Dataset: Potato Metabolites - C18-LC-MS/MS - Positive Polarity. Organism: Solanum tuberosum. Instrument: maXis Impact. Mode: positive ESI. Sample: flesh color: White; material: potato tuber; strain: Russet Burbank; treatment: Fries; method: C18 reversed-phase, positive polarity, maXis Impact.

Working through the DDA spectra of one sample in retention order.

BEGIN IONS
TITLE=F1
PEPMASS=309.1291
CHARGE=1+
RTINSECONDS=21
84.0826 26
97.0286 29 C5H5O2+
111.0445 30 C6H7O2+
114.0540 50 C5H8NO2+
118.0859 55 C5H12NO2+
121.0761 24 C7H9N2+
130.0488 100 C5H8NO3+
180.0618 37
192.0673 36
208.0596 80 C10H10NO4+
220.0563 29
225.0850 31
238.0715 25 C11H12NO5+
273.1075 37 C11H17N2O6+
END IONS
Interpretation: Ion C11H21N2O8+, likely [M+H]+ of C11H20N2O8; structure open. Confidence 0.94.
Structure candidates for C11H20N2O8 [M+H]+, most likely first: NC(=O)CCC(NCC(=O)C(O)C(O)C(O)CO)C(=O)O (0.47); none of these (0.53)

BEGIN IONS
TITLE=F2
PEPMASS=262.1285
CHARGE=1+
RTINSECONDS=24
97.0294 16 C5H5O2+
112.0396 29 C5H6NO2+
114.0911 19 C6H12NO+
130.0498 16 C5H8NO3+
133.0597 18
136.0376 19
142.0852 16 C7H12NO2+
148.0775 16
154.0820 18
196.0942 14
198.1111 45 C10H16NO3+
216.1221 100 C10H18NO4+
244.1181 34 C11H18NO5+
262.1274 14 C11H20NO6+ (precursor)
END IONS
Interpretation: Composition C11H20NO6+; not identified further. Likely class: Carboxylic acids and derivatives. Confidence 0.99.

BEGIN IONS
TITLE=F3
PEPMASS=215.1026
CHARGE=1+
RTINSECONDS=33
106.0654 67 C7H8N+
108.0448 24 C6H6NO+
108.0793 16
118.0653 19 C8H8N+
120.0441 100 C7H6NO+
123.0559 31 C6H7N2O+
123.0908 27 C7H11N2+
124.0385 70 C6H6NO2+
133.0518 24 C8H7NO+•
134.0598 82 C8H8NO+
135.0921 14 C8H11N2+
136.0749 31 C8H10NO+
137.1077 22 C8H13N2+
151.1207 21
END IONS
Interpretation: Ion C9H15N2O4+, likely [M+H]+ of C9H14N2O4; structure open. Confidence 0.97.

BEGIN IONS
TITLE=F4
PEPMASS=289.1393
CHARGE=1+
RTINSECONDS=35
133.0754 53 C8H9N2+
147.0918 54 C9H11N2+
163.0868 53 C9H11N2O+
175.0860 100 C10H11N2O+
177.0999 33
181.0964 34 C9H13N2O2+
189.1022 71 C11H13N2O+
193.0963 56 C10H13N2O2+
205.0971 43 C11H13N2O2+
217.0965 95 C12H13N2O2+
235.1081 40 C12H15N2O3+
253.1173 45 C12H17N2O4+
271.1285 53 C12H19N2O5+
289.1382 60 C12H21N2O6+ (precursor)
END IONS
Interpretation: Ion C12H21N2O6+, likely [M+H]+ of C12H20N2O6; structure open. Confidence 0.99.
Structure candidates for C12H20N2O6 [M+H]+, most likely first: 4-[6-(2,3,4-trihydroxybutyl)pyrazin-2-yl]butane-1,2,3-triol, OCC(O)C(O)Cc1cncc(CC(O)C(O)CO)n1 (0.09); 4-[5-(2,3,4-trihydroxybutyl)pyrazin-2-yl]butane-1,2,3-triol, OCC(O)C(O)Cc1cnc(CC(O)C(O)CO)cn1 (in silico) (0.06); none of these (0.85)

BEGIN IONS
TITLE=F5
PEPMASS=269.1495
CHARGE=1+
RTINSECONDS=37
136.0742 5
145.0762 4 C9H9N2+
159.0920 5 C10H11N2+
173.1069 6 C11H13N2+
175.0851 4
187.0865 4 C11H11N2O+
205.0964 7 C11H13N2O2+
207.1137 4 C11H15N2O2+
223.1060 16 C11H15N2O3+
224.1086 4
233.1267 7 C13H17N2O2+
251.1375 9 C13H19N2O3+
267.1346 5
269.1495 100 C13H21N2O4+ (precursor)
END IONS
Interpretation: Ion C13H21N2O4+, likely [M+H]+ of C13H20N2O4; structure open. Confidence 0.86.

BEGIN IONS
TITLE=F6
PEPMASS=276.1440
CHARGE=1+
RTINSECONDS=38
88.0409 28
98.0974 26 C6H12N+
114.0557 20 C5H8NO2+
128.1060 36 C7H14NO+
130.0853 27 C6H12NO2+
143.0575 35
163.0845 45
166.1045 22
210.1040 22
212.1279 37 C11H18NO3+
230.1378 100 C11H20NO4+
232.1144 20
233.1255 29
258.1317 33 C12H20NO5+
END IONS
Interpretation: Ion formula probably C12H22NO6+. Confidence 0.83.

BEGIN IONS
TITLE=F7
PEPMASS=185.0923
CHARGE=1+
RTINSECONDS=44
93.0450 27 C5H5N2+
94.0542 48
94.0669 59
95.0608 63 C5H7N2+
96.0643 32
106.0535 52 C6H6N2+•
107.0595 100 C6H7N2+
108.0651 35
111.0594 27
112.0756 69 C6H10NO+
119.0599 97 C7H7N2+
121.0756 83 C7H9N2+
131.0595 57 C8H7N2+
149.0698 56 C8H9N2O+
END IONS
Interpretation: Ion C8H13N2O3+, likely [M+H]+ of C8H12N2O3; structure open. Confidence 0.92.
Structure candidates for C8H12N2O3 [M+H]+, most likely first: 4-pyrazin-2-ylbutane-1,2,3-triol, OCC(O)C(O)Cc1cnccn1 (0.49); 3-[3-(hydroxymethyl)pyrazin-2-yl]propane-1,2-diol, OCc1nccnc1CC(O)CO (0.04); none of these (0.47)

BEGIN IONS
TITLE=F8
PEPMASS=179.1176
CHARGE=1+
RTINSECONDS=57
83.0623 4
95.0613 5 C5H7N2+
96.0687 3
109.0762 7 C6H9N2+
120.0680 8 C7H8N2+•
132.0566 3
133.0760 71 C8H9N2+
134.0795 6
146.0836 18 C9H10N2+•
159.0916 20
160.0928 4
161.1074 39 C10H13N2+
162.1096 5
179.1178 100 C10H15N2O+ (precursor)
END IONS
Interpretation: Composition C10H15N2O+; not identified further. Confidence 0.99.

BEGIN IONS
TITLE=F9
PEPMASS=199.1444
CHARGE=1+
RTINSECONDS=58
94.0662 19 C6H8N+
109.0770 43 C6H9N2+
120.0426 21
121.0760 28 C7H9N2+
123.0924 98 C7H11N2+
124.0982 98
135.0939 20
137.1061 74 C8H13N2+
147.0902 27
163.1250 31
165.1015 31 C9H13N2O+
166.1060 41
181.1339 100 C10H17N2O+
199.1415 29
END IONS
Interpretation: Composition C10H19N2O2+; not identified further. Confidence 0.99.

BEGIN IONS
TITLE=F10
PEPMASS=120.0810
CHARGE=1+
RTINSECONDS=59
77.0400 14
91.0545 49 C7H7+
92.0599 12
93.0697 6 C7H9+
94.0696 3
95.0494 3
102.0459 35 C8H6+•
103.0552 100 C8H7+
104.0568 26
117.0594 5
118.0648 23
120.0804 20 C8H10N+ (precursor)
END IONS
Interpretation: Composition C8H10N+; not identified further. Confidence 1.00.

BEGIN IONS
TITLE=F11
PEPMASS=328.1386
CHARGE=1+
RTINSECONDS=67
103.0540 36 C8H7+
105.0713 35
120.0803 100 C8H10N+
130.0651 36 C9H8N+
132.0807 43 C9H10N+
144.0807 36 C10H10N+
146.0963 31 C10H12N+
162.0919 29 C10H12NO+
192.1018 38 C11H14NO2+
220.0957 35 C12H14NO3+
244.0954 35 C14H14NO3+
246.1124 46 C14H16NO3+
264.1225 97 C14H18NO4+
292.1165 56 C15H18NO5+
END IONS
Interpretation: Ion C15H22NO7+, likely [M+H]+ of C15H21NO7; structure open. Likely class: Carboxylic acids and derivatives. Confidence 0.95.
Structure candidates for C15H21NO7 [M+H]+, most likely first: O=CC(NC(Cc1ccccc1)C(=O)O)C(O)C(O)C(O)CO (0.09); NC(Cc1ccccc1)C(=O)OCC1OC(O)(CO)C(O)C1O (0.03); none of these (0.88)

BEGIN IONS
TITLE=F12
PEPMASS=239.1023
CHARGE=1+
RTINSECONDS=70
93.0577 34 C6H7N+•
108.0658 70 C3H10NO3+
109.0759 31 C6H9N2+
118.0652 49 C8H8N+
135.0897 32
137.0580 31
146.0602 47 C9H8NO+
147.0679 39 C9H9NO+•
147.0904 52
148.0731 66
149.0749 35
175.0879 36 C10H11N2O+
192.0642 100 C10H10NO3+
221.0906 50 C11H13N2O3+
END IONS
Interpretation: Composition C11H15N2O4+; not identified further. Confidence 0.96.

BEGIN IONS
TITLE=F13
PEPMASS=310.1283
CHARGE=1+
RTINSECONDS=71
105.0682 18
120.0790 62
130.0612 17
132.0802 100 C9H10N+
134.0959 20 C9H12N+
144.0780 24
162.0908 20 C10H12NO+
192.0999 21
204.1024 17 C12H14NO2+
237.1206 20
246.1123 19 C14H16NO3+
247.1092 19
264.1225 33 C14H18NO4+
293.1488 24
END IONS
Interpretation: Composition C15H20NO6+; not identified further. Confidence 0.96.

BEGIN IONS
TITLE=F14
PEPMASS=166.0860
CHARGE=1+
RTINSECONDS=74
79.0673 8
80.0554 7
91.0521 12
92.0496 7 C6H6N+
93.0710 14 C7H9+
103.0537 100 C8H7+
104.0562 15
120.0469 7
120.0807 68 C8H10N+
121.0845 10
123.0696 9
136.0762 7 C8H10NO+
137.1034 8
146.0704 8
END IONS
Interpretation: Composition C9H12NO2+; not identified further. Confidence 1.00.
Structure candidates for C9H11NO2 [M+H]+, most likely first: Phenylalanine, NC(Cc1ccccc1)C(=O)O (0.11); none of these (0.89)

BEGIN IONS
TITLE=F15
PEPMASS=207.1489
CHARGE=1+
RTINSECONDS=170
91.0556 95
115.0542 27 C9H7+
117.0576 22 C8H7N+•
118.0643 100 C8H8N+
130.0646 34 C9H8N+
132.0808 40 C9H10N+
133.0819 15
142.0643 42
143.0730 73 C10H9N+•
144.0805 18 C10H10N+
146.0604 52
147.0581 15
159.0892 20
170.0578 15
END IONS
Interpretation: Ion C12H19N2O+, likely [M+H]+ of C12H18N2O; structure open. Confidence 0.96.

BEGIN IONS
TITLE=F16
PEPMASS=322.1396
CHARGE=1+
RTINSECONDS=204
146.0710 11 C8H8N3+
202.0977 15 C11H12N3O+
215.1050 23
216.1122 50 C12H14N3O+
226.0967 11 C13H12N3O+
232.1074 64 C12H14N3O2+
233.1112 13
244.1076 100 C13H14N3O2+
245.1105 13
258.1231 17 C14H16N3O2+
262.1179 92 C13H16N3O3+
263.1199 11
286.1187 19 C15H16N3O3+
304.1282 14 C15H18N3O4+
END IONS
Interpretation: Ion C15H20N3O5+, likely [M+H]+ of C15H19N3O5; structure open. Confidence 0.98.

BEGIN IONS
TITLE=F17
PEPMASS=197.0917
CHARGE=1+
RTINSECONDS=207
80.0492 21 C5H6N+
87.0441 39 C4H7O2+
93.0548 17 C3H9O3+
96.0803 22 C6H10N+
97.0754 31 C5H9N2+
106.9918 18
118.0643 53 C8H8N+
122.0976 16 C8H12N+
123.0898 17
136.0761 100 C8H10NO+
137.0802 17
144.0448 18 C9H6NO+
162.0548 46 C9H8NO2+
179.0792 20
END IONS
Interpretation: Ion C9H13N2O3+, likely [M+H]+ of C9H12N2O3; structure open. Confidence 0.93.

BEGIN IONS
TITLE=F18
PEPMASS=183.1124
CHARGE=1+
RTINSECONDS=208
107.0590 19
108.0685 44 C6H8N2+•
109.0759 100 C6H9N2+
121.0757 45 C7H9N2+
122.0854 17
125.0740 22
131.0584 25
132.0676 67 C8H8N2+•
133.0758 18 C8H9N2+
135.0926 23 C8H11N2+
145.0759 34
146.0806 18
147.0919 27 C9H11N2+
165.1022 18 C9H13N2O+
END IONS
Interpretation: Ion C9H15N2O2+, likely [M+H]+ of C9H14N2O2; structure open. Likely class: Diazines. Confidence 0.93.

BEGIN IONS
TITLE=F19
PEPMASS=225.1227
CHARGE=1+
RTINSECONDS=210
98.9627 4
107.0608 5 C6H7N2+
119.0579 4
132.0679 8
132.0849 4
133.0740 4
144.0813 5 C10H10N+
145.0809 5
146.0856 4
147.0899 5
161.1073 100 C10H13N2+
162.1105 19
207.1128 29 C11H15N2O2+
208.1122 7
END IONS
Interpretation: Ion C11H17N2O3+, likely [M+H]+ of C11H16N2O3; structure open. Confidence 0.95.

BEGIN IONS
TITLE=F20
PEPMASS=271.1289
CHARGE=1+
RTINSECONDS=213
105.0717 18
133.0764 18 C8H9N2+
134.0837 17 C8H10N2+•
135.0896 49
147.0907 66 C9H11N2+
161.1073 38 C10H13N2+
163.0866 16 C9H11N2O+
163.1245 35
175.0876 16 C10H11N2O+
176.0958 28
177.1009 26 C10H13N2O+
189.1016 100 C11H13N2O+
205.1015 17
207.1118 44 C11H15N2O2+
END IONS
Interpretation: Ion C12H19N2O5+, likely [M+H]+ of C12H18N2O5; structure open. Confidence 0.96.

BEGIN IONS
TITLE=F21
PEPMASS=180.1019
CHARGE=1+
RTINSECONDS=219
77.0381 8 C6H5+
91.0543 10 C7H7+
93.0694 8 C7H9+
103.0544 45 C8H7+
104.0569 11
106.0656 6 C7H8N+
107.0591 6
109.0766 6
118.0678 4
120.0801 100 C8H10N+
121.0774 14
122.0814 6
133.0754 6
135.0933 10
END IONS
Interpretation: Ion C10H14NO2+, likely [M+H]+ of C10H13NO2; structure open. Confidence 0.94.

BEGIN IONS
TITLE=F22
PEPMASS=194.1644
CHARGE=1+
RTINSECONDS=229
103.0552 17 C8H7+
107.0587 16
121.0761 43 C7H9N2+
122.0837 100 C7H10N2+•
123.0891 26
133.0759 26
134.0960 16 C9H12N+
135.0919 59 C8H11N2+
139.0847 16
145.0251 15
147.0908 24
148.0990 26 C9H12N2+•
159.0809 19
177.1389 49 C11H17N2+
END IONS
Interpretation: Ion C11H20N3+, likely [M+H]+ of C11H19N3; structure open. Confidence 0.92.

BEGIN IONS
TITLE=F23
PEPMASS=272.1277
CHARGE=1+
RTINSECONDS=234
105.0681 6
108.0449 4 C6H6NO+
136.0593 5
141.0693 6 C11H9+
143.0732 5
156.0794 16
157.0849 7
158.0941 6
168.0786 6
169.0763 8
186.0916 100 C12H12NO+
187.0923 17
229.1023 4
272.1272 19 C16H18NO3+ (precursor)
END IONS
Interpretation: Composition C16H18NO3+; not identified further. Confidence 1.00.

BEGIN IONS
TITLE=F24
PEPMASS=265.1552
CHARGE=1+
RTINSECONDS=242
84.0815 9 C5H10N+
89.0385 12 C7H5+
112.1122 31 C7H14N+
117.0339 17 C8H5O+
123.0439 100 C7H7O2+
129.1377 7 C7H17N2+
135.0435 26 C8H7O2+
145.0266 11
163.0383 46 C9H7O3+
165.0540 16 C9H9O3+
187.1204 7
191.0459 7
222.1118 37 C12H16NO3+
265.1552 10 C14H21N2O3+ (precursor)
END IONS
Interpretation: Ion C14H21N2O3+, likely [M+H]+ of C14H20N2O3; structure open. Confidence 0.76.
Structure candidates for C14H20N2O3 [M+H]+, most likely first: N-(5-aminopentyl)-3-(3,4-dihydroxyphenyl)prop-2-enamide, NCCCCCNC(=O)C=Cc1ccc(O)c(O)c1 (in silico) (0.15); none of these (0.85)

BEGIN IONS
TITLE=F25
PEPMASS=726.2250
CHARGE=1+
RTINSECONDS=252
163.0391 100 C9H7O3+
164.0422 10
355.1027 17 C16H19O9+
356.1047 3
END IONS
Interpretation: Ion C32H40NO18+, likely [M+NH4]+ of C32H36O18; structure open. Confidence 0.94.

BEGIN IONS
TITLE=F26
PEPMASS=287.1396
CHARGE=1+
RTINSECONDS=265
181.0759 15 C12H9N2+
182.0843 43 C12H10N2+•
193.0761 20 C13H9N2+
195.0926 25 C13H11N2+
206.0824 33 C11H12NO3+
207.0908 32 C14H11N2+
208.0988 47 C14H12N2+•
209.1073 68 C14H13N2+
210.1103 14
223.1240 14 C15H15N2+
233.1052 21 C13H15NO3+•
251.1183 43 C16H15N2O+
269.1285 100 C16H17N2O2+
270.1303 25
END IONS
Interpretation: Ion C16H19N2O3+, likely [M+H]+ of C16H18N2O3; structure open. Confidence 0.98.
Structure candidates for C16H18N2O3 [M+H]+, most likely first: 5-(9H-pyrido[3,4-b]indol-1-yl)pentane-1,2,5-triol, OCC(O)CCC(O)c1nccc2c1[nH]c1ccccc12 (in silico) (0.07); CC(C(O)CO)C(O)c1nccc2c1[nH]c1ccccc12 (in silico) (0.05); OCC(O)C(O)CCc1nccc2c1[nH]c1ccccc12 (in silico) (0.03); none of these (0.85)

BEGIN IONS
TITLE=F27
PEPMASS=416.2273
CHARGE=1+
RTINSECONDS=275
99.0441 8 C5H7O2+
115.0389 20 C5H7O3+
123.1165 11 C9H15+
145.0517 10
147.0450 8 C9H7O2+
149.1091 9
159.0643 43 C7H11O4+
202.1086 23 C9H16NO4+
203.1161 8
216.1232 100 C10H18NO4+
217.1272 13
242.1370 11 C12H20NO4+
414.2084 9
416.2216 22
END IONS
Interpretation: Ion C20H34NO8+, likely [M+H]+ of C20H33NO8; structure open. Confidence 0.93.
Structure candidates for C20H33NO8 [M+H]+, most likely first: COC(=O)CCC(=O)OCCN1C(C)(C)CC(OC(=O)CCC(=O)O)CC1(C)C (in silico) (0.17); none of these (0.83)

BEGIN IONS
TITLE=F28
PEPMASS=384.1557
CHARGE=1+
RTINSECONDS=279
146.0718 9 C8H8N3+
160.0866 9 C9H10N3+
250.1328 33 C16H16N3+
278.1281 48 C17H16N3O+
279.1324 11
294.1233 53 C17H16N3O2+
295.1242 12
320.1394 22 C19H18N3O2+
324.1342 100 C18H18N3O3+
325.1368 18
336.1360 10 C19H18N3O3+
338.1509 8 C19H20N3O3+
348.1345 22 C20H18N3O3+
366.1441 19 C20H20N3O4+
END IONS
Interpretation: Ion formula probably C20H22N3O5+. Confidence 0.59.

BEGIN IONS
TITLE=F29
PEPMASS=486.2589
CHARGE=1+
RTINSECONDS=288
123.0426 25 C5H5N3O+•
145.0274 35 C9H5O2+
169.1356 15
177.0538 100 C10H9O3+
178.0543 21
222.1122 99 C12H16NO3+
223.1170 20
228.1290 14
293.1892 25 C21H25O+
310.2106 23 C16H28N3O3+
320.1596 17 C16H22N3O4+
382.1409 15 C22H22O6+•
426.1929 19 C24H28NO6+
486.2594 33 C26H36N3O6+ (precursor)
END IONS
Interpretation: Ion C26H36N3O6+, likely [M+H]+ of C26H35N3O6; structure open. Confidence 0.98.
Structure candidates for C26H35N3O6 [M+H]+, most likely first: COc1cc(C=CC(=O)NCCCCNCCCNC(=O)CCc2ccc(O)c(O)c2)ccc1O (in silico) (0.19); COc1cc(C=CC(=O)NCCCNCCCCNC(=O)CCc2ccc(O)c(O)c2)ccc1O (in silico) (0.04); none of these (0.77)

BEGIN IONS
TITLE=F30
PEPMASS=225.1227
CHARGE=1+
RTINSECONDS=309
80.0492 11 C5H6N+
94.0662 14 C6H8N+
108.0422 24
108.0772 9
120.0813 16 C8H10N+
121.0862 42 C5H13O3+
128.0629 9
136.1116 100 C9H14N+
137.1158 11
154.1240 9
182.1151 37
183.1185 20
208.0954 26 C11H14NO3+
209.1036 8
END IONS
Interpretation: Ion C11H17N2O3+, likely [M+H]+ of C11H16N2O3; structure open. Likely class: Carboxylic acids and derivatives. Confidence 0.93.

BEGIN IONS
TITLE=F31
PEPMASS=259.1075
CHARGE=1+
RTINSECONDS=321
79.0543 17 C6H7+
91.0559 21
94.0264 16
103.0538 61 C8H7+
107.0496 19 C7H7O+
143.0789 15
153.0696 16 C12H9+
155.0726 18 C11H9N+•
168.0811 19 C12H10N+
169.0826 16
170.0961 100 C12H12N+
171.1019 18
216.1035 22 C13H14NO2+
216.1529 15
END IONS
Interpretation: Ion C14H15N2O3+, likely [M+H]+ of C14H14N2O3; structure open. Confidence 0.76.

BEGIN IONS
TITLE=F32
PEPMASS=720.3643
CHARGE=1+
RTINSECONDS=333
85.0298 8
97.0292 7 C5H5O2+
127.0391 20 C6H7O3+
145.0491 60 C6H9O4+
146.0550 9
163.0609 45 C6H11O5+
163.1482 20 C12H19+
181.1583 38 C12H21O+
182.1638 8
199.1690 100 C12H23O2+
200.1723 13
217.1800 11 C12H25O3+
289.0897 5 C12H17O8+
325.1122 13 C12H21O10+
END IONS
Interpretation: Ion C30H58NO18+, likely [M+NH4]+ of C30H54O18; structure open. Confidence 0.97.

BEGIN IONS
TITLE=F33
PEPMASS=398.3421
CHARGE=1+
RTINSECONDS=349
98.0960 2 C6H12N+
157.1013 1 C12H13+
396.3224 1
398.3413 100 C27H44NO+ (precursor)
END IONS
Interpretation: Composition C27H44NO+; not identified further. Confidence 0.94.
Structure candidates for C27H43NO [M+H]+, most likely first: Veralinine, CC1CCC(C(C)C2(C)CCC3C2=CCC2C3CC=C3CC(O)CCC32C)NC1 (0.26); CC1CCC2C(C)C3C(CC4C5CCC6=CC(O)CCC6(C)C5CCC43C)N2C1 (0.04); none of these (0.70)

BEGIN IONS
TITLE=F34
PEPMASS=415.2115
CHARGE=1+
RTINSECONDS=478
91.0518 8
107.0876 8
111.0505 9
119.0854 100 C9H11+
119.1130 11
120.0894 11
135.0813 16 C9H11O+
136.9887 8
147.0940 8
180.1166 8
233.0546 8
266.8827 7
326.1862 8
362.0023 9
END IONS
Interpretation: Composition C24H31O6+; not identified further. Confidence 0.96.

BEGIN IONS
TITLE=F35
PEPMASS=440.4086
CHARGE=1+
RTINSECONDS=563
81.0671 4
102.0910 20 C5H12NO+
123.1172 9 C9H15+
124.1266 5
283.2640 88 C18H35O2+
284.2631 10
285.2679 5
300.2877 16 C18H38NO2+
301.2968 5
340.3200 100 C21H42NO2+
341.3240 34
342.3253 6
343.3299 6
440.4094 44 C27H54NO3+ (precursor)
END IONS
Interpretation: Ion C27H54NO3+, likely [M+H]+ of C27H53NO3; structure open. Confidence 0.90.
Structure candidates for C27H53NO3 [M+H]+, most likely first: CCCCCCCCCCCCCCCC(=O)OCCN1C(C)(C)CC(O)CC1(C)C (in silico) (0.20); none of these (0.80)

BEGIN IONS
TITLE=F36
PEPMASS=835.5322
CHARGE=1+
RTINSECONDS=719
91.0578 14
109.0979 16
151.1495 10
175.1409 12
188.9154 9
239.2385 9 C16H31O+
245.9277 9
263.2343 14
264.2354 9
313.2723 18 C19H37O3+
410.9840 10
575.5048 100 C37H67O4+
576.5033 58
656.3925 11
END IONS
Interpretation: Lipid PI 34:2 (C43H79O13P, [M+H]+); chains and positions are not fixed. Confidence 0.93.
